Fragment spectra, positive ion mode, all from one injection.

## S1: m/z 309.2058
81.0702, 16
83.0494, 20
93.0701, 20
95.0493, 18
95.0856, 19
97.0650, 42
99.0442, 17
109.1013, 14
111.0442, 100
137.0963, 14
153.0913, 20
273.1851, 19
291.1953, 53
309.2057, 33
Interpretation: Composition C18H29O4+; not identified further. (p = 0.99). RT = 10.0 min.
Peaks: 81.0702: C6H9+ | 83.0494: C5H7O+ | 93.0701: C7H9+ | 95.0493: C6H7O+ | 95.0856: C7H11+ | 97.0650: C6H9O+ | 99.0442: C5H7O2+ | 109.1013: C8H13+ | 111.0442: C6H7O2+ | 137.0963: C9H13O+ | 153.0913: C9H13O2+ | 273.1851: C18H25O2+ loss of 2 H2O | 291.1953: C18H27O3+ loss of H2O | 309.2057: C18H29O4+ (precursor)

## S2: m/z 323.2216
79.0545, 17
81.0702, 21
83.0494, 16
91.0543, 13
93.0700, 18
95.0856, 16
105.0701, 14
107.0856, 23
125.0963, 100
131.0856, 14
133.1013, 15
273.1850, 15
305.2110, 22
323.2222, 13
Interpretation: Composition C19H31O4+; not identified further. (p = 1.00). RT = 9.9 min.
Peaks: 79.0545: C6H7+ | 81.0702: C6H9+ | 83.0494: C5H7O+ | 91.0543: C7H7+ | 93.0700: C7H9+ | 95.0856: C7H11+ | 105.0701: C8H9+ | 107.0856: C8H11+ | 125.0963: C8H13O+ | 131.0856: C10H11+ | 133.1013: C10H13+ | 273.1850: C18H25O2+ loss of CH6O2 | 305.2110: C19H29O3+ loss of H2O | 323.2222: C19H31O4+ (precursor)

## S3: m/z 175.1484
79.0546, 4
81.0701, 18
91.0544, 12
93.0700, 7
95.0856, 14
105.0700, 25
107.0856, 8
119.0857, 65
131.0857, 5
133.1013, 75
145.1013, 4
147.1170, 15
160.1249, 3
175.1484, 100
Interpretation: Composition C13H19+; not identified further. (p = 1.00). RT = 10.0 min.
Structure candidates for C13H20O [M+H-H2O]+, most likely first: 12% 2,5,5-trimethyl-1,3,6,7-tetrahydronaphthalen-2-ol, CC1(O)CC=C2C(=CCCC2(C)C)C1 | 3% CC1=CC2=CC(O)CC(C)(C)C2CC1 (in silico) | 85% none of these
Peaks: 79.0546: C6H7+ loss of C7H12 | 81.0701: C6H9+ loss of C7H10 | 91.0544: C7H7+ loss of C6H12 | 93.0700: C7H9+ loss of C6H10 | 95.0856: C7H11+ loss of C6H8 | 105.0700: C8H9+ loss of C5H10 | 107.0856: C8H11+ loss of C5H8 | 119.0857: C9H11+ loss of C4H8 | 131.0857: C10H11+ loss of C3H8 | 133.1013: C10H13+ loss of C3H6 | 145.1013: C11H13+ loss of C2H6 | 147.1170: C11H15+ loss of C2H4 | 175.1484: C13H19+ (precursor)

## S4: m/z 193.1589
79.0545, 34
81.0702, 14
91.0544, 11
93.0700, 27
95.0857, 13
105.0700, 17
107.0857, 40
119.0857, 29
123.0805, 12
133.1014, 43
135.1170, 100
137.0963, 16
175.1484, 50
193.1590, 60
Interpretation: Composition C13H21O+; not identified further. (p = 1.00). RT = 9.9 min.
Peaks: 79.0545: C6H7+ | 81.0702: C6H9+ | 91.0544: C7H7+ | 93.0700: C7H9+ | 95.0857: C7H11+ loss of C6H10O | 105.0700: C8H9+ loss of C5H12O | 107.0857: C8H11+ loss of C5H10O | 119.0857: C9H11+ loss of C4H10O | 123.0805: C8H11O+ loss of C5H10 | 133.1014: C10H13+ loss of C3H8O | 135.1170: C10H15+ loss of C3H6O | 137.0963: C9H13O+ loss of C4H8 | 175.1484: C13H19+ loss of H2O | 193.1590: C13H21O+ (precursor)

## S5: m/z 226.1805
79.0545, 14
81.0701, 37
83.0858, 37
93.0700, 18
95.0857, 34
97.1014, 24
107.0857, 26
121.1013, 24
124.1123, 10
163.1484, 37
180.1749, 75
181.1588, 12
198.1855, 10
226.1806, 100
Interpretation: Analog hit: Brassylic acid | O=C(O)CCCCCCCCCCCC(=O)O | [M+H-H2O]+ | delta -0.9840 | +HN -O. 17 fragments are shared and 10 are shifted. That gives C13H24NO2+. Likely change: O replaced by NH (such as acid to amide). The link is tentative. RT = 10.0 min.
Peaks: 79.0545: C6H7+ | 81.0701: C6H9+ | 83.0858: C6H11+ | 93.0700: C7H9+ | 95.0857: C7H11+ | 97.1014: C7H13+ | 107.0857: C8H11+ | 121.1013: C9H13+ | 124.1123: C8H14N+ | 163.1484: C12H19+ loss of CH5NO2 | 180.1749: C12H22N+ loss of CH2O2 | 181.1588: C12H21O+ loss of CH3NO | 226.1806: C13H24NO2+ (precursor)

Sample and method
Organism or sample type: Solanum lycopersicum
MS platform: Q Exactive
Preparation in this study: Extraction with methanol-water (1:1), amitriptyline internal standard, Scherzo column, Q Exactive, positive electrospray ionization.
Material: Seed
Extract: methanol-water (1:1)
Method: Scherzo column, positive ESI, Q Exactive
Study: Tomato Endophyte Positive Mode
